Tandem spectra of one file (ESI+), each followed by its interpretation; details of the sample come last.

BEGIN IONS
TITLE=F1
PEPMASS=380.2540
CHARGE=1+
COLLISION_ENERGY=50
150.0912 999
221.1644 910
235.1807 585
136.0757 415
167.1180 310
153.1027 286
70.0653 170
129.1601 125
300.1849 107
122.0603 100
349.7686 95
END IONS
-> Tentative composition C20H34N3O4+. (p = 0.68). Retention time: 89 s.
Annotated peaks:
  m/z 235.1807 C14H23N2O+ (C6H11NO3 lost)
  m/z 221.1644 C13H21N2O+ (C7H13NO3 lost)
  m/z 167.1180 C9H15N2O+
  m/z 153.1027 C8H13N2O+
  m/z 150.0912 C9H12NO+
  m/z 136.0757 C8H10NO+
  m/z 122.0603 C7H8NO+
  m/z 70.0653 C4H8N+

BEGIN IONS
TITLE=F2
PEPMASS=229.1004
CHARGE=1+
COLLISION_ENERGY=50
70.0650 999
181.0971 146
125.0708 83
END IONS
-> Likely formula C10H16N2O2S ([M+H]+, ion C10H17N2O2S+). (p = 0.97). Retention time: 53 s.
Annotated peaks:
  m/z 181.0971 C9H13N2O2+ (CH4S lost)
  m/z 125.0708 C6H9N2O+ (C4H8OS lost)
  m/z 70.0650 C4H8N+ (C6H9NO2S lost)
Ranked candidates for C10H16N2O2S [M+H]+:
  cyclo(methionylpropyl), CSCCC1NC(=O)C2CCCN2C1=O, p=0.49
  none of these, p=0.51

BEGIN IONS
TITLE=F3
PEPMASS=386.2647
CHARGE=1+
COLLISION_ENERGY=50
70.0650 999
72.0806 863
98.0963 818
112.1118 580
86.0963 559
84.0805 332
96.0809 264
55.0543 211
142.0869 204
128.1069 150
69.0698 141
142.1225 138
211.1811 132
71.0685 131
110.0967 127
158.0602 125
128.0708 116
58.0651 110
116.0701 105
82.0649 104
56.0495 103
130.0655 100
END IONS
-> The ion is C19H36N3O5+. This ion alone may not settle the call. (p = 0.92). Retention time: 50 s.
Annotated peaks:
  m/z 211.1811 C12H23N2O+ (C7H13NO4 lost)
  m/z 158.0602 C10H8NO+
  m/z 142.1225 C8H16NO+
  m/z 142.0869 C7H12NO2+
  m/z 130.0655 C9H8N+
  m/z 128.1069 C7H14NO+
  m/z 128.0708 C6H10NO2+
  m/z 116.0701 C5H10NO2+
  m/z 112.1118 C7H14N+
  m/z 110.0967 C7H12N+
  m/z 98.0963 C6H12N+
  m/z 96.0809 C6H10N+
  m/z 86.0963 C5H12N+
  m/z 84.0805 C5H10N+
  m/z 82.0649 C5H8N+
  m/z 72.0806 C4H10N+
  m/z 70.0650 C4H8N+
  m/z 69.0698 C5H9+
  m/z 58.0651 C3H8N+
  m/z 56.0495 C3H6N+
  m/z 55.0543 C4H7+

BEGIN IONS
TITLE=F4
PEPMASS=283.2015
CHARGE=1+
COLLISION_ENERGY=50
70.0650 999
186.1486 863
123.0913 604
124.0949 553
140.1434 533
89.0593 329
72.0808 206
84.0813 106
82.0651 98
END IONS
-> Likely formula C15H26N2O3 ([M+H]+, ion C15H27N2O3+). (p = 0.76). Retention time: 89 s.
Annotated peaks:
  m/z 186.1486 C10H20NO2+ (C5H7NO lost)
  m/z 140.1434 C9H18N+ (C6H9NO3 lost)
  m/z 123.0913 C7H11N2+ (C8H16O3 lost)
  m/z 84.0813 C5H10N+ (C10H17NO3 lost)
  m/z 82.0651 C5H8N+
  m/z 72.0808 C4H10N+
  m/z 70.0650 C4H8N+

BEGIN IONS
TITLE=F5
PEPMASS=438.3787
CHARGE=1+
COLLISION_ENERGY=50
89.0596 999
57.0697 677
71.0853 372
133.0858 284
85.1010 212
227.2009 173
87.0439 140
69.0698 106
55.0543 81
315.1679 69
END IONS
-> Likely formula C23H48O6 ([M+NH4]+, ion C23H52NO6+). (p = 0.93). Retention time: 44 s.
Annotated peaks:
  m/z 227.2009 C14H27O2+
  m/z 87.0439 C4H7O2+
  m/z 85.1010 C6H13+
  m/z 71.0853 C5H11+
  m/z 69.0698 C5H9+
  m/z 57.0697 C4H9+
  m/z 55.0543 C4H7+
Ranked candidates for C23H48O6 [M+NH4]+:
  2-[2-[2-[2-(2-tridecoxyethoxy)ethoxy]ethoxy]ethoxy]ethanol, CCCCCCCCCCCCCOCCOCCOCCOCCOCCO, p=0.28
  none of these, p=0.72

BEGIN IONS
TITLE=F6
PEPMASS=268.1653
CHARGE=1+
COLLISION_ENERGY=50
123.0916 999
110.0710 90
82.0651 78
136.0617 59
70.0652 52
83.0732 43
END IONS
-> Likely formula C13H21N3O3 ([M+H]+, ion C13H22N3O3+). (p = 0.98). Retention time: 93 s.
Annotated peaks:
  m/z 123.0916 C7H11N2+ (C6H11NO3 lost)
  m/z 110.0710 C5H8N3+ (C8H14O3 lost)
  m/z 82.0651 C5H8N+ (C8H14N2O3 lost)
  m/z 70.0652 C4H8N+ (C9H14N2O3 lost)

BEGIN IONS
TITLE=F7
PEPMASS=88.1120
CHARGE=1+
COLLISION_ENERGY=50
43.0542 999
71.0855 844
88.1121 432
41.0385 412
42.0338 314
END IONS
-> The ion is C5H14N+. (p = 1.00). Retention time: 65 s.
Annotated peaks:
  m/z 88.1121 precursor
  m/z 71.0855 C5H11+ (NH3 lost)
  m/z 43.0542 C3H7+ (C2H7N lost)
  m/z 41.0385 C3H5+ (C2H9N lost)

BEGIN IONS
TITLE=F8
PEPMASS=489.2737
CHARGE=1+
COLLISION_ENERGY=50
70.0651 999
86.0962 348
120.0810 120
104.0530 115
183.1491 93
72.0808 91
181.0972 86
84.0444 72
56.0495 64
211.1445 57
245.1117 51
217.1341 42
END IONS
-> Formula only (level 4): ion C23H42FN4O2S2+; adduct uncertain. Retention time: 63 s.
Annotated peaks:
  m/z 245.1117 C11H18FN2OS+
  m/z 211.1445 C11H19N2O2+
  m/z 183.1491 C10H19N2O+
  m/z 181.0972 C9H13N2O2+
  m/z 104.0530 C4H10NS+
  m/z 86.0962 C5H12N+
  m/z 84.0444 C4H6NO+
  m/z 72.0808 C4H10N+
  m/z 70.0651 C4H8N+
  m/z 56.0495 C3H6N+

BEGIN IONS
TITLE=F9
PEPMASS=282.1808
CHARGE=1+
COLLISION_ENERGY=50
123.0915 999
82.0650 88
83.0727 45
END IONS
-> Likely formula C14H23N3O3 ([M+H]+, ion C14H24N3O3+). (p = 0.86). Retention time: 90 s.
Annotated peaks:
  m/z 123.0915 C7H11N2+ (C7H13NO3 lost)
  m/z 82.0650 C5H8N+

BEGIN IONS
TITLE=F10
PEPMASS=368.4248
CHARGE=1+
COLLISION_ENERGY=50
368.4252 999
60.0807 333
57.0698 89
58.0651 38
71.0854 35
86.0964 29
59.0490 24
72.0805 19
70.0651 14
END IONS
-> The ion is C25H54N+. Likely class: Organonitrogen compounds. (p = 0.99). Retention time: 47 s.
Annotated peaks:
  m/z 368.4252 precursor
  m/z 86.0964 C5H12N+
  m/z 72.0805 C4H10N+
  m/z 71.0854 C5H11+
  m/z 60.0807 C3H10N+
  m/z 58.0651 C3H8N+
  m/z 57.0698 C4H9+

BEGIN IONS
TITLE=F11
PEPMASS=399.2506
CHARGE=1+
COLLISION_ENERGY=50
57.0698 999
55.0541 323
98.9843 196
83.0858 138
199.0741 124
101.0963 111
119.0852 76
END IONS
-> C18H39O7P, seen as [M+H]+. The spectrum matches Tri(butoxyethyl)phosphate, CCCCOCCOP(=O)(OCCOCCCC)OCCOCCCC (MSI level 2). Retention time: 43 s.
Annotated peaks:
  m/z 98.9843 H4O4P+
  m/z 83.0858 C6H11+
  m/z 57.0698 C4H9+
  m/z 55.0541 C4H7+

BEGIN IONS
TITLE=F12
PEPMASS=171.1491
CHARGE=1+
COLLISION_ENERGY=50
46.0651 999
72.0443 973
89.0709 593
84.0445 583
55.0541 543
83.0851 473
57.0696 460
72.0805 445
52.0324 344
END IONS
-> [M+H]+ of C9H18N2O: 3-Cyclohexyl-1,1-dimethylurea, CN(C)C(=O)NC1CCCCC1, or an isomer much like it. Likely class: Organic carbonic acids and derivatives. (p = 0.92). Retention time: 18 s.
Annotated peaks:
  m/z 89.0709 C3H9N2O+ (C6H10 lost)
  m/z 84.0445 C4H6NO+ (C5H13N lost)
  m/z 83.0851 C6H11+ (C3H8N2O lost)
  m/z 72.0805 C4H10N+ (C5H9NO lost)
  m/z 72.0443 C3H6NO+ (C6H13N lost)
  m/z 57.0696 C4H9+ (C5H10N2O lost)
  m/z 55.0541 C4H7+ (C5H12N2O lost)
  m/z 46.0651 C2H8N+ (C7H11NO lost)
Ranked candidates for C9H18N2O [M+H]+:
  3-Cyclohexyl-1,1-dimethylurea, CN(C)C(=O)NC1CCCCC1, p=0.44
  none of these, p=0.56

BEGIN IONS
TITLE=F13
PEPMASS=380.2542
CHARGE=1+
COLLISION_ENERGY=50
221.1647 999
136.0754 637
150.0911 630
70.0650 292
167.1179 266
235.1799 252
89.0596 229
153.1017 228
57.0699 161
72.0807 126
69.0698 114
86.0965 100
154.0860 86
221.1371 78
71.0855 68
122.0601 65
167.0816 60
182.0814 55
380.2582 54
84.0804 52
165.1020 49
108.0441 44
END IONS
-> Tentative composition C20H34N3O4+. (p = 0.68). Retention time: 49 s.
Annotated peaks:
  m/z 380.2582 precursor
  m/z 235.1799 C14H23N2O+ (C6H11NO3 lost)
  m/z 221.1647 C13H21N2O+ (C7H13NO3 lost)
  m/z 182.0814 C9H12NO3+ (C11H22N2O lost)
  m/z 167.1179 C9H15N2O+
  m/z 167.0816 C8H11N2O2+
  m/z 165.1020 C9H13N2O+
  m/z 154.0860 C8H12NO2+
  m/z 153.1017 C8H13N2O+
  m/z 150.0911 C9H12NO+
  m/z 136.0754 C8H10NO+
  m/z 122.0601 C7H8NO+
  m/z 108.0441 C6H6NO+
  m/z 86.0965 C5H12N+
  m/z 84.0804 C5H10N+
  m/z 72.0807 C4H10N+
  m/z 71.0855 C5H11+
  m/z 70.0650 C4H8N+
  m/z 69.0698 C5H9+
  m/z 57.0699 C4H9+

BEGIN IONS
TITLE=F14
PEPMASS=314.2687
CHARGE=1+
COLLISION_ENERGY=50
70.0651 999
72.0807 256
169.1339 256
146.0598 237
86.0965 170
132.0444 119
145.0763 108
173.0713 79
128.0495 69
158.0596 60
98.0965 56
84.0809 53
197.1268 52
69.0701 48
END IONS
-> The ion is C18H36NO3+. (p = 0.97). Retention time: 50 s.
Annotated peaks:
  m/z 98.0965 C6H12N+
  m/z 86.0965 C5H12N+
  m/z 84.0809 C5H10N+
  m/z 72.0807 C4H10N+
  m/z 70.0651 C4H8N+
  m/z 69.0701 C5H9+

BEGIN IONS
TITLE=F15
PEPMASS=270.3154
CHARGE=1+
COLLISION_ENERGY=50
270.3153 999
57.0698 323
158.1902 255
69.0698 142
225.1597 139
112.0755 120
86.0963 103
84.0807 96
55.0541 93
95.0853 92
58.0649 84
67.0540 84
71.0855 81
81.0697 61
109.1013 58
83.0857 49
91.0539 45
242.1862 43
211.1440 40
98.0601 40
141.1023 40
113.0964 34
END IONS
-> The ion is C18H40N+. (p = 0.96). Retention time: 48 s.
Annotated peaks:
  m/z 270.3153 precursor
  m/z 158.1902 C10H24N+ (C8H16 lost)
  m/z 86.0963 C5H12N+ (C13H28 lost)
  m/z 83.0857 C6H11+ (C12H29N lost)
  m/z 71.0855 C5H11+ (C13H29N lost)
  m/z 69.0698 C5H9+
  m/z 58.0649 C3H8N+
  m/z 57.0698 C4H9+
  m/z 55.0541 C4H7+

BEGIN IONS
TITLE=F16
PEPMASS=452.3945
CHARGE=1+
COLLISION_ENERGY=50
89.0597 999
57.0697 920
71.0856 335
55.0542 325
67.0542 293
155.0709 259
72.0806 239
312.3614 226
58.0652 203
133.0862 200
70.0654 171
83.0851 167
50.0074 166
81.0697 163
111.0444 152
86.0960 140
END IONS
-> The ion is C24H54NO6+. (p = 0.96). Retention time: 47 s.
Annotated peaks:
  m/z 312.3614 C21H46N+ (C3H8O6 lost)
  m/z 155.0709 C8H11O3+
  m/z 111.0444 C6H7O2+
  m/z 83.0851 C6H11+
  m/z 81.0697 C6H9+
  m/z 71.0856 C5H11+
  m/z 67.0542 C5H7+
  m/z 57.0697 C4H9+
  m/z 55.0542 C4H7+

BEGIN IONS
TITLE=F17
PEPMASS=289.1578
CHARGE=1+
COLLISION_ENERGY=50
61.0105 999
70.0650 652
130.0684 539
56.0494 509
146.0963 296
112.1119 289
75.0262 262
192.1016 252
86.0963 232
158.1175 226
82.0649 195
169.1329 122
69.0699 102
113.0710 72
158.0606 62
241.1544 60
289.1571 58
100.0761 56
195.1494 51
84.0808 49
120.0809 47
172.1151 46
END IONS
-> Likely formula C13H24N2O3S ([M+H]+, ion C13H25N2O3S+). (p = 0.78). Retention time: 92 s.
Annotated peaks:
  m/z 289.1571 precursor
  m/z 241.1544 C12H21N2O3+ (CH4S lost)
  m/z 195.1494 C11H19N2O+ (C2H6O2S lost)
  m/z 192.1016 C11H14NO2+ (C2H11NOS lost)
  m/z 172.1151 C9H18NS+ (C4H7NO3 lost)
  m/z 169.1329 C9H17N2O+ (C4H8O2S lost)
  m/z 158.1175 C8H16NO2+ (C5H9NOS lost)
  m/z 158.0606 C10H8NO+ (C3H17NO2S lost)
  m/z 146.0963 C10H12N+ (C3H13NO3S lost)
  m/z 130.0684 C6H12NS+ (C7H13NO3 lost)
  m/z 120.0809 C8H10N+ (C5H15NO3S lost)
  m/z 113.0710 C5H9N2O+ (C8H16O2S lost)
  m/z 112.1119 C7H14N+ (C6H11NO3S lost)
  m/z 100.0761 C5H10NO+ (C8H15NO2S lost)
  m/z 86.0963 C5H12N+
  m/z 84.0808 C5H10N+
  m/z 82.0649 C5H8N+
  m/z 75.0262 C3H7S+
  m/z 70.0650 C4H8N+
  m/z 69.0699 C5H9+
  m/z 61.0105 C2H5S+
  m/z 56.0494 C3H6N+

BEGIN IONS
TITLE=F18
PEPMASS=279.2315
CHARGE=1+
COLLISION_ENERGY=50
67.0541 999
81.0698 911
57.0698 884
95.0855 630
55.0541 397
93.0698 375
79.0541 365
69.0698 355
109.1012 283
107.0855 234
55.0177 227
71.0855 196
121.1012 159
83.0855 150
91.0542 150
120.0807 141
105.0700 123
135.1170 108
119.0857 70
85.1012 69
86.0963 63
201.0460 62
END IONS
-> Level 4: C18H31O2+. Retention time: 46 s.
Annotated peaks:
  m/z 135.1170 C10H15+ (C8H16O2 lost)
  m/z 121.1012 C9H13+ (C9H18O2 lost)
  m/z 119.0857 C9H11+ (C9H20O2 lost)
  m/z 109.1012 C8H13+ (C10H18O2 lost)
  m/z 107.0855 C8H11+ (C10H20O2 lost)
  m/z 105.0700 C8H9+ (C10H22O2 lost)
  m/z 95.0855 C7H11+ (C11H20O2 lost)
  m/z 93.0698 C7H9+ (C11H22O2 lost)
  m/z 91.0542 C7H7+ (C11H24O2 lost)
  m/z 85.1012 C6H13+ (C12H18O2 lost)
  m/z 83.0855 C6H11+ (C12H20O2 lost)
  m/z 81.0698 C6H9+ (C12H22O2 lost)
  m/z 79.0541 C6H7+
  m/z 71.0855 C5H11+
  m/z 69.0698 C5H9+
  m/z 67.0541 C5H7+
  m/z 57.0698 C4H9+
  m/z 55.0541 C4H7+
  m/z 55.0177 C3H3O+

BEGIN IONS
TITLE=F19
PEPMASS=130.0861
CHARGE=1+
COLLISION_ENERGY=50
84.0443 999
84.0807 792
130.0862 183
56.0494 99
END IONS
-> Level 3: C6H11NO2 | [M+H]+ | Pipecolic acid or isomer | O=C(O)C1CCCCN1. Retention time: 13 s.
Annotated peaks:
  m/z 130.0862 precursor
  m/z 84.0807 C5H10N+ (CH2O2 lost)
  m/z 84.0443 C4H6NO+ (C2H6O lost)
  m/z 56.0494 C3H6N+ (C3H6O2 lost)

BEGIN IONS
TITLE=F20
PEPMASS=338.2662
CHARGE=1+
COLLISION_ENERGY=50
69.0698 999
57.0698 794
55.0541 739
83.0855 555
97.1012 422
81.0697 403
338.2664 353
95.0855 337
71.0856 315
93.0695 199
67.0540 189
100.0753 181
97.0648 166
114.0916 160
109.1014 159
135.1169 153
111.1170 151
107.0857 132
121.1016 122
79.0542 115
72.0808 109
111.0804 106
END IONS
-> The ion is C18H37NNaO3+. This ion alone may not settle the call. (p = 0.98). Retention time: 48 s.
Annotated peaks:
  m/z 338.2664 precursor
  m/z 135.1169 C10H15+
  m/z 121.1016 C9H13+
  m/z 114.0916 C6H12NO+
  m/z 111.1170 C8H15+
  m/z 111.0804 C7H11O+
  m/z 109.1014 C8H13+
  m/z 107.0857 C8H11+
  m/z 100.0753 C5H10NO+
  m/z 97.1012 C7H13+
  m/z 97.0648 C6H9O+
  m/z 95.0855 C7H11+
  m/z 93.0695 C7H9+
  m/z 83.0855 C6H11+
  m/z 81.0697 C6H9+
  m/z 79.0542 C6H7+
  m/z 72.0808 C4H10N+
  m/z 71.0856 C5H11+
  m/z 69.0698 C5H9+
  m/z 67.0540 C5H7+
  m/z 57.0698 C4H9+
  m/z 55.0541 C4H7+

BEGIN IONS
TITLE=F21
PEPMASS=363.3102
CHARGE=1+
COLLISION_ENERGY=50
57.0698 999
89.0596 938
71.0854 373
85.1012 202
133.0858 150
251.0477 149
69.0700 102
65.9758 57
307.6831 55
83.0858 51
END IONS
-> [M+H]+ of C20H42O5. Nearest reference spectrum 3,6,9,12-Tetraoxatetracosan-1-ol, CCCCCCCCCCCCOCCOCCOCCOCCO; the fit is partial, so an isomer is as likely. Branching and double-bond position are not determined by this spectrum. Retention time: 45 s.
Annotated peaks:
  m/z 85.1012 C6H13+
  m/z 83.0858 C6H11+
  m/z 71.0854 C5H11+
  m/z 69.0700 C5H9+
  m/z 57.0698 C4H9+

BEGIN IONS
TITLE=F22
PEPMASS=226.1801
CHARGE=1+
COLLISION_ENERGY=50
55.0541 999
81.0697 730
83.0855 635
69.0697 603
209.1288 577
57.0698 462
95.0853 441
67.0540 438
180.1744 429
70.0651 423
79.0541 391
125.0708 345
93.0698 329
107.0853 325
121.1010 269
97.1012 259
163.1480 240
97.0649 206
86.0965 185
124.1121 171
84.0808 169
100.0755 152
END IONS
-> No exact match. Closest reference: FA 13:1;O2 ([M+H-H2O]+ 227.1642), shifted by -0.9840 (+HN -O). Ion formula C13H24NO2+. Most simply O replaced by NH (such as acid to amide), position undetermined. The link is tentative. Retention time: 49 s.
Annotated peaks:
  m/z 180.1744 C12H22N+ (CH2O2 lost)
  m/z 163.1480 C12H19+ (CH5NO2 lost)
  m/z 124.1121 C8H14N+ (C5H10O2 lost)
  m/z 121.1010 C9H13+ (C4H11NO2 lost)
  m/z 107.0853 C8H11+ (C5H13NO2 lost)
  m/z 100.0755 C5H10NO+ (C8H14O lost)
  m/z 97.1012 C7H13+ (C6H11NO2 lost)
  m/z 97.0649 C6H9O+ (C7H15NO lost)
  m/z 95.0853 C7H11+ (C6H13NO2 lost)
  m/z 93.0698 C7H9+ (C6H15NO2 lost)
  m/z 84.0808 C5H10N+ (C8H14O2 lost)
  m/z 83.0855 C6H11+ (C7H13NO2 lost)
  m/z 81.0697 C6H9+ (C7H15NO2 lost)
  m/z 79.0541 C6H7+ (C7H17NO2 lost)
  m/z 70.0651 C4H8N+ (C9H16O2 lost)
  m/z 69.0697 C5H9+ (C8H15NO2 lost)
  m/z 67.0540 C5H7+ (C8H17NO2 lost)
  m/z 57.0698 C4H9+ (C9H15NO2 lost)
  m/z 55.0541 C4H7+ (C9H17NO2 lost)

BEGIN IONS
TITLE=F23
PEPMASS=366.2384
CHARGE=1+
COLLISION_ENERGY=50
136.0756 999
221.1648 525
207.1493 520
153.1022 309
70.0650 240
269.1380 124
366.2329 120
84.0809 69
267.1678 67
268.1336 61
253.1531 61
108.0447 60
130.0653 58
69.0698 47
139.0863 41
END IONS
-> The ion is C19H32N3O4+. This ion alone may not settle the call. (p = 0.92). Retention time: 90 s.
Annotated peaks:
  m/z 221.1648 C13H21N2O+ (C6H11NO3 lost)
  m/z 207.1493 C12H19N2O+ (C7H13NO3 lost)
  m/z 153.1022 C8H13N2O+
  m/z 139.0863 C7H11N2O+
  m/z 136.0756 C8H10NO+
  m/z 130.0653 C9H8N+
  m/z 108.0447 C6H6NO+
  m/z 84.0809 C5H10N+
  m/z 70.0650 C4H8N+
  m/z 69.0698 C5H9+

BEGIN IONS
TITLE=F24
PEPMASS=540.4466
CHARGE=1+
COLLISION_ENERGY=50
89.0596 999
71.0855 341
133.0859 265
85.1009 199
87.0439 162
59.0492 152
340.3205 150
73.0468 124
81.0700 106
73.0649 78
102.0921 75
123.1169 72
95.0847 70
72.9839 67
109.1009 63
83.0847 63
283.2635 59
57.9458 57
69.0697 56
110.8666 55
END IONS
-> Likely formula C28H58O8 ([M+NH4]+, ion C28H62NO8+). Likely class: Organooxygen compounds. (p = 0.95). Retention time: 44 s.
Annotated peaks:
  m/z 283.2635 C18H35O2+
  m/z 123.1169 C9H15+
  m/z 109.1009 C8H13+
  m/z 95.0847 C7H11+
  m/z 87.0439 C4H7O2+
  m/z 85.1009 C6H13+
  m/z 83.0847 C6H11+
  m/z 81.0700 C6H9+
  m/z 73.0649 C4H9O+
  m/z 71.0855 C5H11+
  m/z 69.0697 C5H9+
  m/z 59.0492 C3H7O+
Ranked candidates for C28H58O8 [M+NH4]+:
  CCCCCCCCCCCCCCOCCOCCOCCOCCOCCOCCOCCO, p=0.44
  none of these, p=0.56

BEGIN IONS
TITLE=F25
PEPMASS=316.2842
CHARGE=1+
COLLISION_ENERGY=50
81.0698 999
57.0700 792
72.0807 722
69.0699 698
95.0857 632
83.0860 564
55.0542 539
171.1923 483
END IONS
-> The ion is C18H38NO3+. (p = 0.99). Retention time: 46 s.
Annotated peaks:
  m/z 95.0857 C7H11+
  m/z 83.0860 C6H11+
  m/z 81.0698 C6H9+
  m/z 72.0807 C4H10N+
  m/z 69.0699 C5H9+
  m/z 57.0700 C4H9+
  m/z 55.0542 C4H7+

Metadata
Species: Escherichia coli
MS platform: Thermo Orbitrap Exploris 240
Dose: 4x MIC
Strain: clinical isolate
Material: culture supernatant
Time: 2 h
Study: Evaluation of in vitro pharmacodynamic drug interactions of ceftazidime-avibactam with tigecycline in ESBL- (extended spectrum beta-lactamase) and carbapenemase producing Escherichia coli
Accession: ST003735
